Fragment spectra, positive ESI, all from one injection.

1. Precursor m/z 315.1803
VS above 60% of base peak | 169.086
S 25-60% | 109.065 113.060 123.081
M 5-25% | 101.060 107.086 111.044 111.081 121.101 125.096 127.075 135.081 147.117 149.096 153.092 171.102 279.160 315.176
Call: The ion is C16H27O6+. RT 309 s.
Assigned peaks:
- 101.060 = C5H9O2+
- 107.086 = C8H11+
- 109.065 = C7H9O+
- 111.044 = C6H7O2+
- 111.081 = C7H11O+
- 113.060 = C6H9O2+
- 121.101 = C9H13+
- 123.081 = C8H11O+
- 125.096 = C8H13O+
- 127.075 = C7H11O2+
- 135.081 = C9H11O+
- 147.117 = C11H15+
- 149.096 = C10H13O+
- 153.092 = C9H13O2+
- 169.086 = C9H13O3+
- 171.102 = C9H15O3+
- 279.160 = C16H23O4+

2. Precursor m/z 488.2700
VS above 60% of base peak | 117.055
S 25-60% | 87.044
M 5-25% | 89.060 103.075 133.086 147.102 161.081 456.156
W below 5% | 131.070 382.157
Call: Likely formula C20H38O12 ([M+NH4]+, ion C20H42NO12+). Class: Carboxylic acids and derivatives. RT 327 s.
Chance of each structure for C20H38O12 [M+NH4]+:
- O=C(O)CCOCCOCCOCCOCCOCCOCCOCCOCCC(=O)O: 30%
- COC(=O)COCCOCCOCCOCCOCCOCCOCCOCC(=O)OC: 30%
- something else: 40%
Assigned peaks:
- 87.044 = C4H7O2+
- 89.060 = C4H9O2+
- 103.075 = C5H11O2+
- 117.055 = C5H9O3+
- 133.086 = C6H13O3+
- 147.102 = C7H15O3+
- 161.081 = C7H13O4+

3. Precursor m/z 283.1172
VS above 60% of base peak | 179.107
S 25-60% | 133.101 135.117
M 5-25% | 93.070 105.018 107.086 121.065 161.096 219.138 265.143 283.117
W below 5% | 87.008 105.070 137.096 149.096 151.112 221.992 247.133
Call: Likely formula C14H18O6 ([M+H]+, ion C14H19O6+). RT 335 s.
Assigned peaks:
- 87.008 = C3H3O3+
- 93.070 = C7H9+
- 105.018 = C3H5O4+
- 105.070 = C8H9+
- 107.086 = C8H11+
- 121.065 = C8H9O+
- 133.101 = C10H13+
- 135.117 = C10H15+
- 137.096 = C9H13O+
- 149.096 = C10H13O+
- 151.112 = C10H15O+
- 161.096 = C11H13O+
- 179.107 = C11H15O2+
- 283.117 = C14H19O6+ precursor

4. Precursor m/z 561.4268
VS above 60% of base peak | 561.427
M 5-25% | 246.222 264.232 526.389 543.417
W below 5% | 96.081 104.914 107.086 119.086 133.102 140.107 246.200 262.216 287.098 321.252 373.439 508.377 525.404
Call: The ion is C33H57N2O5+. RT 338 s.
Assigned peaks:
- 133.102 = C10H13+
- 246.222 = C17H28N+
- 262.216 = C17H28NO+
- 264.232 = C17H30NO+
- 508.377 = C33H50NO3+
- 525.404 = C33H53N2O3+
- 526.389 = C33H52NO4+
- 543.417 = C33H55N2O4+
- 561.427 = C33H57N2O5+ precursor

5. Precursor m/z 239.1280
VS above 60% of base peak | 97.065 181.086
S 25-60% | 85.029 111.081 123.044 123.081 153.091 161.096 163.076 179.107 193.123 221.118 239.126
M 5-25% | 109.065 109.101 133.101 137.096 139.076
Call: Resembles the [M+H-H2O]+ spectrum of artemisinin (CC1CCC2C(C)C(=O)OC3OC4(C)CCC1C32OO4, m/z 265.1434); the precursor differs by -C2H2. Ion formula C13H19O4+. The scaffold is a hypothesis. RT 345 s.
Assigned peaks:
- 97.065 = C6H9O+
- 109.065 = C7H9O+
- 123.081 = C8H11O+
- 133.101 = C10H13+
- 137.096 = C9H13O+
- 139.076 = C8H11O2+
- 153.091 = C9H13O2+
- 161.096 = C11H13O+
- 163.076 = C10H11O2+
- 179.107 = C11H15O2+
- 181.086 = C10H13O3+
- 193.123 = C12H17O2+
- 221.118 = C13H17O3+
- 239.126 = C13H19O4+ precursor

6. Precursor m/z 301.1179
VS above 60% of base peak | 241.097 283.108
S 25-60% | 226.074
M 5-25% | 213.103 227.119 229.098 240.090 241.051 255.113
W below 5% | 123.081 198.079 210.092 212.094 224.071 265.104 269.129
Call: The ion is C16H17N2O4+. RT 348 s.
Assigned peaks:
- 213.103 = C13H13N2O+
- 226.074 = C13H10N2O2+•
- 227.119 = C14H15N2O+
- 229.098 = C13H13N2O2+
- 240.090 = C14H12N2O2+•
- 241.051 = C14H9O4+
- 241.097 = C14H13N2O2+
- 255.113 = C15H15N2O2+
- 283.108 = C16H15N2O3+

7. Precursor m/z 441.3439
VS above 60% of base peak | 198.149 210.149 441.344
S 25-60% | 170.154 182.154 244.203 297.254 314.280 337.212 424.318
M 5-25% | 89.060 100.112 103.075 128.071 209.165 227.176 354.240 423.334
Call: Likely formula C23H44N4O4 ([M+H]+, ion C23H45N4O4+). RT 349 s.
Assigned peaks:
- 100.112 = C6H14N+
- 103.075 = C5H11O2+
- 128.071 = C6H10NO2+
- 170.154 = C10H20NO+
- 182.154 = C11H20NO+
- 198.149 = C11H20NO2+
- 209.165 = C12H21N2O+
- 210.149 = C12H20NO2+
- 227.176 = C12H23N2O2+
- 297.254 = C17H33N2O2+
- 314.280 = C17H36N3O2+
- 354.240 = C18H32N3O4+
- 423.334 = C23H43N4O3+
- 424.318 = C23H42N3O4+
- 441.344 = C23H45N4O4+ precursor

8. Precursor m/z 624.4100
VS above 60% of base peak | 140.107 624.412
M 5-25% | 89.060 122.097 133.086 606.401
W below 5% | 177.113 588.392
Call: Formula only (level 4): ion C34H58NO9+; adduct uncertain. RT 352 s.
Assigned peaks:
- 122.097 = C8H12N+
- 140.107 = C8H14NO+
- 606.401 = C34H56NO8+
- 624.412 = C34H58NO9+ precursor

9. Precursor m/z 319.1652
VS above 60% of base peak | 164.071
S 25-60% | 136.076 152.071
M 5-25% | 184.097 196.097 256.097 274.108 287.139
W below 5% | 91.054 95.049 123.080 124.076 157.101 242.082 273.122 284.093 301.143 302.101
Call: Likely formula C17H22N2O4 ([M+H]+, ion C17H23N2O4+). RT 353 s.
Assigned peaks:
- 136.076 = C8H10NO+
- 152.071 = C8H10NO2+
- 164.071 = C9H10NO2+
- 184.097 = C9H14NO3+
- 196.097 = C10H14NO3+
- 242.082 = C14H12NO3+
- 256.097 = C15H14NO3+
- 274.108 = C15H16NO4+
- 287.139 = C16H19N2O3+

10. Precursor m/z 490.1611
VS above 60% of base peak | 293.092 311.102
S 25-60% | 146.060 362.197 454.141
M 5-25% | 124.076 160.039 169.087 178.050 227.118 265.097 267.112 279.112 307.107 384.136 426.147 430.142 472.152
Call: Likely formula C26H23N3O7 ([M+H]+, ion C26H24N3O7+). Class: Benzene and substituted derivatives. RT 359 s.
Assigned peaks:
- 124.076 = C7H10NO+
- 146.060 = C9H8NO+
- 160.039 = C9H6NO2+
- 169.087 = C9H13O3+
- 178.050 = C9H8NO3+
- 227.118 = C14H15N2O+
- 265.097 = C16H13N2O2+
- 279.112 = C17H15N2O2+
- 293.092 = C17H13N2O3+
- 307.107 = C18H15N2O3+
- 311.102 = C17H15N2O4+
- 426.147 = C25H20N3O4+
- 454.141 = C26H20N3O5+
- 472.152 = C26H22N3O6+

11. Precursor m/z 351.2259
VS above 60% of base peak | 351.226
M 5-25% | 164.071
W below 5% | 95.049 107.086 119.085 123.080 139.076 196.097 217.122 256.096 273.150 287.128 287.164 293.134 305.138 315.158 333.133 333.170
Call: Likely formula C17H32N2O4 ([M+Na]+, ion C17H32N2NaO4+). Class: Fatty Acyls. This ion alone may not settle the call. RT 365 s.
Assigned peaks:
- 95.049 = C6H7O+
- 107.086 = C8H11+
- 119.085 = C9H11+
- 123.080 = C8H11O+
- 139.076 = C8H11O2+
- 164.071 = C9H10NO2+
- 196.097 = C10H14NO3+
- 217.122 = C14H17O2+
- 351.226 = C17H32N2NaO4+ precursor

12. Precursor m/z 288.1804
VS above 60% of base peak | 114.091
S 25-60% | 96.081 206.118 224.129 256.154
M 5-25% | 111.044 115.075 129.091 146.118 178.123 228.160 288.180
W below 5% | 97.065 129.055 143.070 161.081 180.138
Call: Likely formula C14H25NO5 ([M+H]+, ion C14H26NO5+). Class: Fatty Acyls. RT 366 s.
Chance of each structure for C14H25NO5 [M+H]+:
- COC(=O)CCCCCNC(=O)CCCCCC(=O)O (in silico): 10%
- COC(=O)CCCCCNC(=O)CCCCC(=O)OC (in silico): 5%
- something else: 85%
Assigned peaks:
- 96.081 = C6H10N+
- 111.044 = C6H7O2+
- 114.091 = C6H12NO+
- 115.075 = C6H11O2+
- 129.055 = C6H9O3+
- 129.091 = C7H13O2+
- 146.118 = C7H16NO2+
- 178.123 = C11H16NO+
- 206.118 = C12H16NO2+
- 224.129 = C12H18NO3+
- 228.160 = C12H22NO3+
- 256.154 = C13H22NO4+
- 288.180 = C14H26NO5+ precursor

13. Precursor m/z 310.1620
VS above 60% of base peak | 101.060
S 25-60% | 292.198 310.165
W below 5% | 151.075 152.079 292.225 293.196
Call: Likely formula C14H25NO5 ([M+Na]+, ion C14H25NNaO5+). Class: Fatty Acyls. This ion alone may not settle the call. RT 368 s.
Assigned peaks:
- 101.060 = C5H9O2+
- 310.165 = C14H25NNaO5+ precursor

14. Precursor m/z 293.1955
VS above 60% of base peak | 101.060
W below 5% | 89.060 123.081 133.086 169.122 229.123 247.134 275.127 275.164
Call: Likely formula C14H28O6 ([M+H]+, ion C14H29O6+). RT 372 s.
Chance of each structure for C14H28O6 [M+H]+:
- CCC(=O)OCCOCCOCCOCCOC(C)C (in silico): 5%
- CC(=O)OCC(C)OCC(C)OCC(C)OCC(C)O (in silico): 4%
- CC(=O)OC(C)COC(C)COC(C)COC(C)CO (in silico): 3%
- something else: 88%
Assigned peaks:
- 101.060 = C5H9O2+

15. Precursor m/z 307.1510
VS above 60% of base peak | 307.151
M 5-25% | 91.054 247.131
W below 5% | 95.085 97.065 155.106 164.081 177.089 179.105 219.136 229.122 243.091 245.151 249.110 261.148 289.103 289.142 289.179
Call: Likely formula C15H24O5 ([M+Na]+, ion C15H24NaO5+). RT 378 s.
Chance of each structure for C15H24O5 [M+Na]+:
- Dihydroartemisinin, CC1CCC2C(C)C(O)OC3OC4(C)CCC1C32OO4: 11%
- something else: 89%
Assigned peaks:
- 91.054 = C7H7+
- 95.085 = C7H11+
- 97.065 = C6H9O+
- 155.106 = C9H15O2+
- 177.089 = C9H14NaO2+
- 179.105 = C9H16NaO2+
- 219.136 = C12H20NaO2+
- 229.122 = C15H17O2+
- 245.151 = C14H22NaO2+
- 247.131 = C13H20NaO3+
- 249.110 = C12H18NaO4+
- 289.142 = C15H22NaO4+
- 307.151 = C15H24NaO5+ precursor

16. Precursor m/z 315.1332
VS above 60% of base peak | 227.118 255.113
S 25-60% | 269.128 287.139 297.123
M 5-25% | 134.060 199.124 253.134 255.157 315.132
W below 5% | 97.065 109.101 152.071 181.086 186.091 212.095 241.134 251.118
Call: Ion formula probably C17H19N2O4+. Class: Tetrapyrroles and derivatives. RT 378 s.
Assigned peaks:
- 134.060 = C8H8NO+
- 199.124 = C13H15N2+
- 227.118 = C14H15N2O+
- 253.134 = C16H17N2O+
- 255.113 = C15H15N2O2+
- 269.128 = C16H17N2O2+
- 287.139 = C16H19N2O3+
- 297.123 = C17H17N2O3+
- 315.132 = C17H19N2O4+ precursor

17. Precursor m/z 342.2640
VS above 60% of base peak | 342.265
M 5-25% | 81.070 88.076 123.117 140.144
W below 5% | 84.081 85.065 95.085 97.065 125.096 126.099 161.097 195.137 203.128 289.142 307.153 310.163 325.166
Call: The ion is C19H36NO4+. Class: Fatty Acyls. RT 378 s.
Assigned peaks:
- 81.070 = C6H9+
- 84.081 = C5H10N+
- 85.065 = C5H9O+
- 88.076 = C4H10NO+
- 95.085 = C7H11+
- 97.065 = C6H9O+
- 123.117 = C9H15+
- 125.096 = C8H13O+
- 140.144 = C9H18N+
- 161.097 = C11H13O+
- 195.137 = C12H19O2+
- 203.128 = C10H19O4+
- 342.265 = C19H36NO4+ precursor

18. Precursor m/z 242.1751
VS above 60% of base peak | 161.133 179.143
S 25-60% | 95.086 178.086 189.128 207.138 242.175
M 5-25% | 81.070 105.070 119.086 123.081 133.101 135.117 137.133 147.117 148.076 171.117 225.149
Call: The ion is C13H24NO3+. RT 383 s.
Assigned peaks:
- 81.070 = C6H9+
- 95.086 = C7H11+
- 105.070 = C8H9+
- 119.086 = C9H11+
- 123.081 = C8H11O+
- 133.101 = C10H13+
- 135.117 = C10H15+
- 137.133 = C10H17+
- 147.117 = C11H15+
- 161.133 = C12H17+
- 171.117 = C13H15+
- 179.143 = C12H19O+
- 189.128 = C13H17O+
- 207.138 = C13H19O2+
- 225.149 = C13H21O3+
- 242.175 = C13H24NO3+ precursor

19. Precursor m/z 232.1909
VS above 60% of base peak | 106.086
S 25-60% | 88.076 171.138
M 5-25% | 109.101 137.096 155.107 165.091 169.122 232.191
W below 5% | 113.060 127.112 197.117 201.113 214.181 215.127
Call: The ion is C12H26NO3+. Class: Fatty Acyls. RT 388 s.
Assigned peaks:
- 88.076 = C4H10NO+
- 106.086 = C4H12NO2+
- 109.101 = C8H13+
- 137.096 = C9H13O+
- 155.107 = C9H15O2+
- 169.122 = C10H17O2+
- 171.138 = C10H19O2+
- 214.181 = C12H24NO2+
- 232.191 = C12H26NO3+ precursor

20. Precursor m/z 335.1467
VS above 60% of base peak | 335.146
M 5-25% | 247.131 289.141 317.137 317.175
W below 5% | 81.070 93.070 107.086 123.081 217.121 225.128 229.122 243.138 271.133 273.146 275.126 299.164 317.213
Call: Likely formula C16H24O6 ([M+Na]+, ion C16H24NaO6+). RT 391 s.
Assigned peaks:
- 81.070 = C6H9+
- 93.070 = C7H9+
- 107.086 = C8H11+
- 123.081 = C8H11O+
- 229.122 = C15H17O2+
- 243.138 = C16H19O2+
- 247.131 = C13H20NaO3+
- 273.146 = C15H22NaO3+
- 275.126 = C14H20NaO4+
- 289.141 = C15H22NaO4+
- 317.137 = C16H22NaO5+
- 335.146 = C16H24NaO6+ precursor

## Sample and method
Sample origin: Pseudo-nitzschia galaxiae
MS platform: Q-Exactive
Material: culture dissolved organic matter
Extract: filtered (DOM)
Project: Pseudonitzschia Metabolomes
Keywords: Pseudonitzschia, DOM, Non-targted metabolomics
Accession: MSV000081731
